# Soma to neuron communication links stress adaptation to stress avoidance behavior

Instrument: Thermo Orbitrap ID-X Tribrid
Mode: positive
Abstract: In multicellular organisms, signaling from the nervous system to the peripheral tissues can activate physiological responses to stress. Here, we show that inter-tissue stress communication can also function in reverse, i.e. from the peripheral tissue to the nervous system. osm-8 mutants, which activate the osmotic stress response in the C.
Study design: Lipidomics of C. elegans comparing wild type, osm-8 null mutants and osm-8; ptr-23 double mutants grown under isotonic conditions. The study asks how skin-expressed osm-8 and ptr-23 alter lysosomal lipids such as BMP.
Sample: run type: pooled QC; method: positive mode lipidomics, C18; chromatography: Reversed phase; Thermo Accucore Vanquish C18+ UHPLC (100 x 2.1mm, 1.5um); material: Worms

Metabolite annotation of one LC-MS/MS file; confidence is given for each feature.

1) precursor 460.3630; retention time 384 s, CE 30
> 50 %: 159.065 [C7H11O4+] 383.315 [C23H43O4+ (loss of C2H7NO2)]. ≤ 10 %: 119.085 [C9H11+] 88.112 95.085 [C7H11+] 71.085 [C5H11+] 57.070 [C4H9+] 267.267 [C18H35O+] 109.101 [C8H13+] 59.060 117.054 97.101 102.127 384.318 123.117 57.033 81.070 85.101 83.085 135.080 99.044 97.064.
What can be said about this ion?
Ion formula C25H50NO6+; adduct and structure open. (p = 0.99)

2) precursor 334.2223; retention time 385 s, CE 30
> 50 %: 97.065 [C6H9O+] 113.059 [C6H9O2+] 101.059 [C5H9O2+]. 10–50 %: 115.075 [C6H11O2+] 123.081 [C8H11O+] 111.080 [C7H11O+] 149.060 [C9H9O2+] 195.833 148.063 91.062 80.872.
Annotation?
Ion formula C16H32NO6+; adduct and structure open. (p = 0.96)

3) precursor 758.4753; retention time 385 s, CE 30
> 50 %: 184.073 [C5H15NO4P+] 617.447 333.243. 10–50 %: 119.086 [C9H11+] 91.054 [C7H7+] 95.085 [C7H11+] 117.070 [C9H9+] 161.132 [C12H17+] 105.070 [C8H9+] 133.102 [C10H13+] 107.086 [C8H11+] 111.080 [C7H11O+] 131.086 [C10H11+] 121.101 [C9H13+] 618.461 145.101 [C11H13+] 109.101 [C8H13+] 81.070 [C6H9+] 702.906 233.991 [C7H7O7P+•] 119.018.
Identity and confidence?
Ion formula C43H69NO8P+; adduct and structure open. Likely class: Glycerophospholipids. (p = 1.00)

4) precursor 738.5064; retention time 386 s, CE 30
> 50 %: 184.073 [C5H15NO4P+]. ≤ 10 %: 86.096 185.076 738.507 [C41H73NO8P+ precursor] 125.000.
Which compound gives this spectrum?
C41H73NO8P+; most likely C41H72NO8P as [M+H]+. No structure assigned. (p = 0.99)

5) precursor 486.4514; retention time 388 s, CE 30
> 50 %: 344.316 [C20H42NO3+]. 10–50 %: 88.075 [C4H10NO+] 283.262 [C18H35O2+]. ≤ 10 %: 106.086 [C4H12NO2+] 375.208 345.319 88.112 [C5H14N+] 59.060 57.070 [C4H9+] 154.030.
Which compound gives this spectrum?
Best ion formula, uncertain: C29H60NO4+. (p = 0.51)

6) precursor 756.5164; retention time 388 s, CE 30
> 50 %: 615.499. 10–50 %: 184.073 [C5H15NO4P+] 277.215 [C18H29O2+] 179.143 [C12H19O+] 203.185 95.086 [C7H11+] 498.312 135.116 [C10H15+] 83.067 103.080.
What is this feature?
Ion formula C41H75NO9P+; adduct and structure open. (p = 0.98)

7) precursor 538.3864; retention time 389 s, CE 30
> 50 %: 397.367 [C25H49O3+]. 10–50 %: 470.131 342.234 68.994 97.101 [C7H13+]. ≤ 10 %: 62.060 [C2H8NO+] 208.120.
Which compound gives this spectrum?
Level 3: LPE 22:0 | C27H56NO7P | [M+H]+.

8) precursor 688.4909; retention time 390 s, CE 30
> 50 %: 184.073 [C5H15NO4P+]. ≤ 10 %: 89.059 474.189 386.180 197.217.
What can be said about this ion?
Ion formula C37H71NO8P+; adduct and structure open. (p = 0.93)

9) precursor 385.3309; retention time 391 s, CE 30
> 50 %: 143.070 [C7H11O3+]. 10–50 %: 109.065 [C7H9O+] 337.984 97.064 [C6H9O+] 346.417 115.076 [C6H11O2+] 71.085 [C5H11+] 72.082.
Annotation?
C23H45O4+; most likely C23H44O4 as [M+H]+. No structure assigned. (p = 0.94).
Candidates for C23H44O4 [M+H]+, with the chance of each: bis(2-ethylhexyl) heptanedioate, CCCCC(CC)COC(=O)CCCCCC(=O)OCC(CC)CCCC: 13% | bis(2-ethylhexyl) 3-methylhexanedioate, CCCCC(CC)COC(=O)CCC(C)CC(=O)OCC(CC)CCCC: 3% | not listed: 84%

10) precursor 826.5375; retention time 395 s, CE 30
> 50 %: 184.073 [C5H15NO4P+]. ≤ 10 %: 125.000.
What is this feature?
[M+H]+ of PC 40:10, C48H76NO8P. (p = 0.99)

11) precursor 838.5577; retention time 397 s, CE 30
> 50 %: 184.073 [C5H15NO4P+]. ≤ 10 %: 666.457 665.453 524.313 125.000 146.982 185.076 525.317 667.457 222.089 790.450.
Which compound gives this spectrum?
Ion formula C46H81NO10P+; adduct and structure open. (p = 0.97)

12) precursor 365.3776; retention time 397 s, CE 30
> 50 %: 109.101 [C8H13+] 95.085 [C7H11+] 83.086 [C6H11+]. 10–50 %: 81.070 [C6H9+] 216.014.
Identity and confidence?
Best ion formula, uncertain: C25H49O+. (p = 0.83)

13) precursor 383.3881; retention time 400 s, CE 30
> 50 %: 95.085 [C7H11+] 109.101 [C8H13+] 83.085 [C6H11+] 97.101 [C7H13+] 81.070 [C6H9+]. 10–50 %: 123.117 [C9H15+] 57.070 [C4H9+] 71.085 [C5H11+] 111.117 [C8H15+] 69.070 [C5H9+] 85.101 [C6H13+] 137.132 [C10H17+] 347.367 [C25H47+ (loss of 2 H2O)] 67.054 [C5H7+] 151.148 [C11H19+] 55.054 [C4H7+]. ≤ 10 %: 125.132 [C9H17+] 247.241 88.112 165.164 [C12H21+] 123.080 71.049 [C4H7O+].
Identity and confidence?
C25H51O2+; most likely C25H50O2 as [M+H]+. No structure assigned. (p = 0.93)

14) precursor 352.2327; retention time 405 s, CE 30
> 50 %: 97.064 [C6H9O+] 101.060 [C5H9O2+] 345.828 57.033 [C3H5O+] 254.807.
What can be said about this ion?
Ion formula C16H34NO7+; adduct and structure open. Another ion of the same compound would help confirm this. (p = 0.92)

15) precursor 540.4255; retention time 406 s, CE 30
> 50 %: 340.321 [C21H42NO2+]. 10–50 %: 540.425 [C31H58NO6+ precursor] 123.117 [C9H15+] 283.263 [C18H35O2+]. ≤ 10 %: 341.324 366.337 [C23H44NO2+] 102.091 [C5H12NO+] 133.086 89.059 300.290 81.070 60.048 327.200 422.398 62.060 177.112.
What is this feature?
Ion formula C31H58NO6+; adduct and structure open. (p = 0.96)

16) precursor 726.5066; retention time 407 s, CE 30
> 50 %: 184.073 [C5H15NO4P+]. ≤ 10 %: 86.096 125.000 185.077 726.509 [C40H73NO8P+ precursor].
Best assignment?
C40H73NO8P+; most likely C40H72NO8P as [M+H]+. No structure assigned. (p = 0.95)

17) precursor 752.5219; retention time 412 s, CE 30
> 50 %: 184.073 [C5H15NO4P+]. ≤ 10 %: 86.096 125.000 752.521 [C42H75NO8P+ precursor].
What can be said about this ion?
[M+H]+ of PC 34:5, C42H74NO8P. (p = 0.99)

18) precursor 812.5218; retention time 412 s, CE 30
> 50 %: 184.073 [C5H15NO4P+] 170.057 [C4H13NO4P+] 643.471 [C43H63O4+]. 10–50 %: 359.258 [C23H35O3+] 91.054 [C7H7+] 131.085 [C10H11+] 93.070 [C7H9+] 117.070 [C9H9+] 119.085 [C9H11+] 95.085 [C7H11+] 145.101 [C11H13+] 201.163 [C15H21+] 105.069 [C8H9+] 107.085 [C8H11+] 133.101 [C10H13+] 121.101 [C9H13+] 159.117 [C12H15+]. ≤ 10 %: 109.101 [C8H13+] 147.117 [C11H15+] 173.132 [C13H17+] 157.101 [C12H13+] 135.117 [C10H15+].
What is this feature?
Ion formula C47H75NO8P+; adduct and structure open. Likely class: Glycerophospholipids. (p = 1.00)

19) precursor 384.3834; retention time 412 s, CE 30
> 50 %: 100.112 [C6H14N+] 284.295 [C18H38NO+]. 10–50 %: 384.384 [C24H50NO2+ precursor] 366.373 [C24H48NO+ (loss of H2O)] 83.085 [C6H11+] 88.112 [C5H14N+]. ≤ 10 %: 172.947 315.677 81.933 128.918.
Identity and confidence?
C24H50NO2+; most likely C24H49NO2 as [M+H]+. No structure assigned. (p = 0.86)

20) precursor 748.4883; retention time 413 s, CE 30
> 50 %: 184.073 146.982 [C2H5NaO4P+] 565.425 [C37H57O4+]. 10–50 %: 86.096 [C5H12N+] 112.031 251.208 263.908.
What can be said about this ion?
Ion formula C40H72NNaO8P+; adduct and structure open. (p = 0.91)

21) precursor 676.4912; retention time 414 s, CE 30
> 50 %: 184.073 [C5H15NO4P+]. ≤ 10 %: 88.112 [C5H14N+] 86.096 [C5H12N+] 589.575 92.930 534.534 87.099 202.014 218.102.
Annotation?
PC 28:1, C36H70NO8P, [M+H]+; phosphatidylcholine by its class-specific fragments. Sum composition; the individual chains are not resolved.

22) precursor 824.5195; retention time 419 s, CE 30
> 50 %: 641.453 146.982 [C2H5NaO4P+]. 10–50 %: 765.445 [C43H67NaO8P+ (loss of C3H9N)] 184.073 824.518 [C46H76NNaO8P+ precursor] 642.456. ≤ 10 %: 619.471 [C41H63O4+] 487.222 93.070 335.258 463.221 766.447 95.085 91.054 107.085 131.085 121.101 119.085 145.101.
Identity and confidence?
C46H76NNaO8P+; most likely C46H76NO8P as [M+Na]+. No structure assigned. Likely class: Glycerophospholipids. (p = 0.99)

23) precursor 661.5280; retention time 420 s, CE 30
> 50 %: 184.073 [C5H15NO4P+]. ≤ 10 %: 626.502 365.986 437.817 266.919 191.177.
Identity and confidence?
SM 31:1;O2, C36H73N2O6P, [M+H]+; sphingomyelin by its class-specific fragments.

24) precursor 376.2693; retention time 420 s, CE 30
> 50 %: 97.064 [C6H9O+] 113.059 [C6H9O2+] 288.312 99.043 [C5H7O2+] 58.938.
What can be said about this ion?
Ion formula C19H38NO6+; adduct and structure open. (p = 0.90)

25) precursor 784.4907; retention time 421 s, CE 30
> 50 %: 643.472 [C43H63O4+] 359.258 [C23H35O3+]. 10–50 %: 131.085 [C10H11+] 119.085 [C9H11+] 91.054 [C7H7+] 93.070 [C7H9+] 117.070 [C9H9+] 95.085 [C7H11+] 184.073 [C5H15NO4P+] 105.070 [C8H9+] 145.101 [C11H13+] 159.116 [C12H15+] 201.164 [C15H21+] 133.101 [C10H13+] 107.085 [C8H11+] 121.101 [C9H13+] 109.101 [C8H13+] 328.262 [C22H34NO+] 129.070 [C10H9+] 147.117 [C11H15+] 173.133 [C13H17+] 135.117 [C10H15+].
Identity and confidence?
Ion formula C45H71NO8P+; adduct and structure open. (p = 0.99)
